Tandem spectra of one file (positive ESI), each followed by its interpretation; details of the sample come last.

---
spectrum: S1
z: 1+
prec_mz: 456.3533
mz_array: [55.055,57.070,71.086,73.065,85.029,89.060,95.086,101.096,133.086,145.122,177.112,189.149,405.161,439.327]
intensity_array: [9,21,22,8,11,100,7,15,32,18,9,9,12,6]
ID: C22H50NO8+; most likely C22H46O8 as [M+NH4]+. No structure assigned. Likely class: Organooxygen compounds. Estimated probability 0.95. Retention time: 5.4 min.
Candidates for C22H46O8 [M+NH4]+, with the chance of each: CCCCCCCCOCCOCCOCCOCCOCCOCCOCCO (0.37) | CCCCC(CC)COCCOCCOCCOCCOCCOCCOCCO (0.06) | none of these (0.57)
Peak assignments: 55.055 = C4H7+ | 57.070 = C4H9+ | 71.086 = C5H11+ | 73.065 = C4H9O+ | 85.029 = C4H5O2+ | 89.060 = C4H9O2+ | 95.086 = C7H11+ | 101.096 = C6H13O+ | 145.122 = C8H17O2+ | 177.112 = C8H17O4+ | 189.149 = C10H21O3+ | 439.327 = C22H47O8+ (loss of NH3)

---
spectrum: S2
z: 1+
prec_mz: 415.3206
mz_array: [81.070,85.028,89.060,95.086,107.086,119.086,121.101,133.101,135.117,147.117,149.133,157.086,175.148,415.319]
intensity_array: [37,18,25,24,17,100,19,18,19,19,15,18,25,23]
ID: Composition C27H43O3+; not identified further. Likely class: Steroids and steroid derivatives. Estimated probability 1.00. Retention time: 5.5 min.
Peak assignments: 81.070 = C6H9+ | 85.028 = C4H5O2+ | 95.086 = C7H11+ | 107.086 = C8H11+ | 119.086 = C9H11+ | 121.101 = C9H13+ | 135.117 = C10H15+ | 147.117 = C11H15+ | 149.133 = C11H17+ | 157.086 = C8H13O3+ | 175.148 = C13H19+ | 415.319 = C27H43O3+ (precursor)

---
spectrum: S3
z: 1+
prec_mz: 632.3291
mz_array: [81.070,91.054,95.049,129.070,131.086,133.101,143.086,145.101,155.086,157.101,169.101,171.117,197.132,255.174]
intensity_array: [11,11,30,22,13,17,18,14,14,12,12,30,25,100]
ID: C30H50NO13+; most likely C30H46O13 as [M+NH4]+. No structure assigned. Estimated probability 0.96. Retention time: 5.5 min.
Peak assignments: 81.070 = C6H9+ | 91.054 = C7H7+ | 95.049 = C6H7O+ | 129.070 = C10H9+ | 131.086 = C10H11+ | 143.086 = C11H11+ | 145.101 = C11H13+ | 155.086 = C12H11+ | 157.101 = C12H13+ | 169.101 = C13H13+ | 171.117 = C13H15+ | 197.132 = C15H17+ | 255.174 = C18H23O+

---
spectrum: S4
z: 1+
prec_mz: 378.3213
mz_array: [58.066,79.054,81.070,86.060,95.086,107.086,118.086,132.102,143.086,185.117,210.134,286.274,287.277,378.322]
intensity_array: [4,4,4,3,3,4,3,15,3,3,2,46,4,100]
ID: Composition C20H44NO5+; not identified further. Estimated probability 0.97. Retention time: 5.5 min.
Peak assignments: 58.066 = C3H8N+ | 79.054 = C6H7+ | 81.070 = C6H9+ | 86.060 = C4H8NO+ | 95.086 = C7H11+ | 107.086 = C8H11+ | 118.086 = C5H12NO2+ | 132.102 = C6H14NO2+ | 143.086 = C11H11+ | 185.117 = C10H17O3+ (loss of C10H27NO2) | 210.134 = C8H20NO5+ (loss of C12H24) | 286.274 = C17H36NO2+ (loss of C3H8O3) | 378.322 = C20H44NO5+ (precursor)

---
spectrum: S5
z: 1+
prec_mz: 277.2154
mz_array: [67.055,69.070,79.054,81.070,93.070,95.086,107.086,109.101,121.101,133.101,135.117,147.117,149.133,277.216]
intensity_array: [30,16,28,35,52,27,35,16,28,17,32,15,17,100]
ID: Composition C18H29O2+; not identified further. Estimated probability 1.00. Retention time: 5.5 min.
Peak assignments: 67.055 = C5H7+ | 69.070 = C5H9+ | 79.054 = C6H7+ (loss of C12H22O2) | 81.070 = C6H9+ (loss of C12H20O2) | 93.070 = C7H9+ (loss of C11H20O2) | 95.086 = C7H11+ (loss of C11H18O2) | 107.086 = C8H11+ (loss of C10H18O2) | 109.101 = C8H13+ (loss of C10H16O2) | 121.101 = C9H13+ (loss of C9H16O2) | 135.117 = C10H15+ (loss of C8H14O2) | 147.117 = C11H15+ (loss of C7H14O2) | 149.133 = C11H17+ (loss of C7H12O2) | 277.216 = C18H29O2+ (precursor)

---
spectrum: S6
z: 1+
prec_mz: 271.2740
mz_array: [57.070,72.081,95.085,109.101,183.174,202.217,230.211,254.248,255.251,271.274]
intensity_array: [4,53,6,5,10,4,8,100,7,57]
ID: C16H35N2O+; most likely C16H34N2O as [M+H]+. No structure assigned. Likely class: Fatty Acyls. Estimated probability 0.99. Retention time: 5.4 min.
Candidates for C16H34N2O [M+H]+, with the chance of each: putrescine-C12:0, CCCCCCCCCCCC(=O)NCCCCN (0.30) | none of these (0.70)
Peak assignments: 57.070 = C4H9+ | 72.081 = C4H10N+ (loss of C12H25NO) | 95.085 = C7H11+ (loss of C9H24N2O) | 109.101 = C8H13+ (loss of C8H22N2O) | 183.174 = C12H23O+ (loss of C4H12N2) | 254.248 = C16H32NO+ (loss of NH3) | 271.274 = C16H35N2O+ (precursor)

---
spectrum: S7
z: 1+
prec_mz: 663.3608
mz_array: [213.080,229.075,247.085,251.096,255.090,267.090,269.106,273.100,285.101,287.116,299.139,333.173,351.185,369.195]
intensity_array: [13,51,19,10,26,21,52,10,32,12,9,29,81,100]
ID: Not annotated. Retention time: 5.5 min.

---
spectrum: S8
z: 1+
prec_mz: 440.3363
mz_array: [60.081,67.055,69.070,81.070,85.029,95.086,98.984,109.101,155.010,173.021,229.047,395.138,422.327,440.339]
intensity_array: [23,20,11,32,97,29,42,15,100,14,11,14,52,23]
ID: [M+H]+ of CAR 18:2;O, C25H45NO5 (rule-based lipid annotation). Retention time: 5.4 min.
Peak assignments: 60.081 = C3H10N+ | 67.055 = C5H7+ | 69.070 = C5H9+ | 81.070 = C6H9+ | 85.029 = C4H5O2+ | 95.086 = C7H11+ | 109.101 = C8H13+ | 422.327 = C25H44NO4+ (loss of H2O) | 440.339 = C25H46NO5+ (precursor)

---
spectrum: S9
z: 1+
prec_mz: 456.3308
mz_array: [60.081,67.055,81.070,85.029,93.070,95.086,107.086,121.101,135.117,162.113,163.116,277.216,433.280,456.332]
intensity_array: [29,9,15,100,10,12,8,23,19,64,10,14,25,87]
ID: CAR 18:2;O2, C25H45NO6, [M+H]+; acylcarnitine by its class-specific fragments. Retention time: 5.6 min.
Peak assignments: 60.081 = C3H10N+ | 67.055 = C5H7+ | 81.070 = C6H9+ | 85.029 = C4H5O2+ | 93.070 = C7H9+ | 95.086 = C7H11+ | 107.086 = C8H11+ | 121.101 = C9H13+ | 135.117 = C10H15+ | 162.113 = C7H16NO3+ | 277.216 = C18H29O2+ (loss of C7H17NO4) | 456.332 = C25H46NO6+ (precursor)

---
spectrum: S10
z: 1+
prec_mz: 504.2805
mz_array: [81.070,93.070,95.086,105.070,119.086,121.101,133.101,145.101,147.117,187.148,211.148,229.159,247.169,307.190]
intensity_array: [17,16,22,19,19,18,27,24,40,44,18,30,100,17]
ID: C24H42NO10+; most likely C24H38O10 as [M+NH4]+. No structure assigned. Estimated probability 0.99. Retention time: 5.6 min.
Peak assignments: 81.070 = C6H9+ | 93.070 = C7H9+ | 95.086 = C7H11+ | 105.070 = C8H9+ | 119.086 = C9H11+ | 121.101 = C9H13+ | 145.101 = C11H13+ | 147.117 = C11H15+ | 187.148 = C14H19+ | 211.148 = C16H19+ | 229.159 = C16H21O+ | 247.169 = C16H23O2+ | 307.190 = C18H27O4+ (loss of C6H15NO6)

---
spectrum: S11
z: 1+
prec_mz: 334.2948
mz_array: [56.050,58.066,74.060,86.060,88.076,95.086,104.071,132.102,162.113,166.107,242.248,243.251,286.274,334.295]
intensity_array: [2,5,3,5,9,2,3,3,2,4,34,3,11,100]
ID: Composition C18H40NO4+; not identified further. Likely class: Organonitrogen compounds. Estimated probability 0.99. Retention time: 5.5 min.
Peak assignments: 56.050 = C3H6N+ | 58.066 = C3H8N+ | 74.060 = C3H8NO+ | 86.060 = C4H8NO+ | 88.076 = C4H10NO+ | 95.086 = C7H11+ | 104.071 = C4H10NO2+ | 132.102 = C6H14NO2+ | 162.113 = C7H16NO3+ (loss of C11H24O) | 166.107 = C6H16NO4+ (loss of C12H24) | 242.248 = C15H32NO+ (loss of C3H8O3) | 286.274 = C17H36NO2+ (loss of CH4O2) | 334.295 = C18H40NO4+ (precursor)

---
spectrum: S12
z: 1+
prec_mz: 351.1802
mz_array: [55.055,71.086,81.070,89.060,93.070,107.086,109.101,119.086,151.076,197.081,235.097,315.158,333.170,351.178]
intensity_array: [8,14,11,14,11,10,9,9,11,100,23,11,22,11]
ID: Composition C19H27O6+; not identified further. Estimated probability 0.99. Retention time: 5.4 min.
Peak assignments: 55.055 = C4H7+ | 71.086 = C5H11+ | 81.070 = C6H9+ | 89.060 = C4H9O2+ | 93.070 = C7H9+ | 107.086 = C8H11+ | 109.101 = C8H13+ | 119.086 = C9H11+ | 151.076 = C9H11O2+ | 197.081 = C10H13O4+ (loss of C9H14O2) | 235.097 = C13H15O4+ (loss of C6H12O2) | 315.158 = C19H23O4+ (loss of 2 H2O) | 333.170 = C19H25O5+ (loss of H2O) | 351.178 = C19H27O6+ (precursor)

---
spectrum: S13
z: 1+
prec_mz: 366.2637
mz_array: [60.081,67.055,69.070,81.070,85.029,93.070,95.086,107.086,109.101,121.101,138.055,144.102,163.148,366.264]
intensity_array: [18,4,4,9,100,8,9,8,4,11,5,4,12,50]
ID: Composition C21H36NO4+; not identified further. Likely class: Fatty Acyls. Estimated probability 1.00. Retention time: 5.6 min.
Peak assignments: 60.081 = C3H10N+ | 67.055 = C5H7+ | 81.070 = C6H9+ | 85.029 = C4H5O2+ | 93.070 = C7H9+ | 95.086 = C7H11+ | 107.086 = C8H11+ | 109.101 = C8H13+ | 121.101 = C9H13+ | 138.055 = C7H8NO2+ | 144.102 = C7H14NO2+ | 163.148 = C12H19+ | 366.264 = C21H36NO4+ (precursor)

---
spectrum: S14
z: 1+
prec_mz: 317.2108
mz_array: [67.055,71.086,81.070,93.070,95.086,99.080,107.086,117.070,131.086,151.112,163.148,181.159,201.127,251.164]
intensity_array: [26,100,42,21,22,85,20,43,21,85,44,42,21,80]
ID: Composition C20H29O3+; not identified further. Estimated probability 0.99. Retention time: 5.4 min.
Peak assignments: 67.055 = C5H7+ | 71.086 = C5H11+ | 81.070 = C6H9+ | 93.070 = C7H9+ | 95.086 = C7H11+ | 99.080 = C6H11O+ | 107.086 = C8H11+ | 117.070 = C9H9+ | 131.086 = C10H11+ (loss of C10H18O3) | 151.112 = C10H15O+ (loss of C10H14O2) | 163.148 = C12H19+ (loss of C8H10O3) | 181.159 = C12H21O+ (loss of C8H8O2) | 201.127 = C14H17O+ (loss of C6H12O2) | 251.164 = C15H23O3+ (loss of C5H6)

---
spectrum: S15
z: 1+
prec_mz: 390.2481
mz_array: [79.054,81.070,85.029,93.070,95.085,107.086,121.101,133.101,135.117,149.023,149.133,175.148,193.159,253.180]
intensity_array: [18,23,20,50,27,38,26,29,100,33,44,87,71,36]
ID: C19H36NO7+; most likely C19H32O7 as [M+NH4]+. No structure assigned. Estimated probability 0.99. Retention time: 5.5 min.
Peak assignments: 79.054 = C6H7+ | 81.070 = C6H9+ | 85.029 = C4H5O2+ | 93.070 = C7H9+ | 95.085 = C7H11+ | 107.086 = C8H11+ | 121.101 = C9H13+ | 135.117 = C10H15+ | 149.023 = C8H5O3+ | 149.133 = C11H17+ | 175.148 = C13H19+ | 193.159 = C13H21O+ (loss of C6H15NO6) | 253.180 = C15H25O3+ (loss of C4H11NO4)

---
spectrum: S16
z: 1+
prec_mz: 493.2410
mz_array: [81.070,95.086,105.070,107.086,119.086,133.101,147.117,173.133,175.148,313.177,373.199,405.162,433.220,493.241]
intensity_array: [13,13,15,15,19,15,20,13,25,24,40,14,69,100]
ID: C24H38NaO9+; most likely C24H38O9 as [M+Na]+. No structure assigned. Estimated probability 0.91. Retention time: 5.5 min.
Peak assignments: 81.070 = C6H9+ | 95.086 = C7H11+ | 105.070 = C8H9+ | 107.086 = C8H11+ | 119.086 = C9H11+ | 147.117 = C11H15+ | 173.133 = C13H17+ | 175.148 = C13H19+ | 313.177 = C18H26NaO3+ (loss of C6H12O6) | 373.199 = C20H30NaO5+ (loss of C4H8O4) | 433.220 = C22H34NaO7+ (loss of C2H4O2) | 493.241 = C24H38NaO9+ (precursor)

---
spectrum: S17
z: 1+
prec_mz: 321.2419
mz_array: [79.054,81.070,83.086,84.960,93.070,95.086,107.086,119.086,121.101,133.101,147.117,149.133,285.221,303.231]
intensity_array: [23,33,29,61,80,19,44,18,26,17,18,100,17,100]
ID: Composition C20H33O3+; not identified further. Estimated probability 1.00. Retention time: 5.4 min.
Peak assignments: 79.054 = C6H7+ | 81.070 = C6H9+ | 83.086 = C6H11+ | 93.070 = C7H9+ | 95.086 = C7H11+ | 107.086 = C8H11+ | 119.086 = C9H11+ | 121.101 = C9H13+ | 147.117 = C11H15+ (loss of C9H18O3) | 149.133 = C11H17+ (loss of C9H16O3) | 285.221 = C20H29O+ (loss of 2 H2O) | 303.231 = C20H31O2+ (loss of H2O)

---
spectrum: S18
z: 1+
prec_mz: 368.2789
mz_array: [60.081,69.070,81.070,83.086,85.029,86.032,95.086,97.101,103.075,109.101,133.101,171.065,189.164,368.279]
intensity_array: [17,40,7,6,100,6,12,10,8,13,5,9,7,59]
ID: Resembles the [M+H]+ spectrum of CAR 18:2 (m/z 424.3421); the precursor differs by -C4H8. Likely C21H37NO4, observed as [M+H]+. Likely change: C4H8 fewer (shorter chain). The formula is firmer than the structure. Retention time: 5.5 min.
Peak assignments: 60.081 = C3H10N+ | 69.070 = C5H9+ | 81.070 = C6H9+ | 83.086 = C6H11+ | 85.029 = C4H5O2+ | 95.086 = C7H11+ | 97.101 = C7H13+ | 109.101 = C8H13+ | 189.164 = C14H21+ (loss of C7H17NO4) | 368.279 = C21H38NO4+ (precursor)

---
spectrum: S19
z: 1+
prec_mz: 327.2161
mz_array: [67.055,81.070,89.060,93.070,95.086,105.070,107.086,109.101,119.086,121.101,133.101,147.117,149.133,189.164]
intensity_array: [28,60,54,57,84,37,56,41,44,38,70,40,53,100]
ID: C18H31O5+; most likely C18H30O5 as [M+H]+. No structure assigned. Likely class: Prenol lipids. Estimated probability 0.95. Retention time: 5.5 min.
Peak assignments: 67.055 = C5H7+ | 81.070 = C6H9+ | 93.070 = C7H9+ | 95.086 = C7H11+ | 105.070 = C8H9+ | 107.086 = C8H11+ | 109.101 = C8H13+ | 119.086 = C9H11+ | 121.101 = C9H13+ | 147.117 = C11H15+ (loss of C7H16O5) | 149.133 = C11H17+ (loss of C7H14O5) | 189.164 = C14H21+ (loss of C4H10O5)

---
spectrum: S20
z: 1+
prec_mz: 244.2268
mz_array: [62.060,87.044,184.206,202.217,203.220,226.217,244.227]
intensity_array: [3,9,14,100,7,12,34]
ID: C14H30NO2+; most likely C14H29NO2 as [M+H]+. No structure assigned. Likely class: Carboxylic acids and derivatives. Estimated probability 0.99. Retention time: 5.6 min.
Candidates for C14H29NO2 [M+H]+, with the chance of each: CCCCCCCCCCN(CCO)C(C)=O (in silico) (0.21) | none of these (0.79)
Peak assignments: 87.044 = C4H7O2+ (loss of C10H23N) | 184.206 = C12H26N+ (loss of C2H4O2) | 202.217 = C12H28NO+ (loss of C2H2O) | 226.217 = C14H28NO+ (loss of H2O) | 244.227 = C14H30NO2+ (precursor)

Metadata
Source: Homo sapiens
MS platform: Q Exactive
Study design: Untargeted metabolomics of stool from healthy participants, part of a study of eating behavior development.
Run details: material: stool; method: C18 RP-UHPLC, Q Exactive, positive mode; clinical group: healthy; extract: ethanol-water (9:1)
Project: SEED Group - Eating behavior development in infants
Tags: Metabolomics
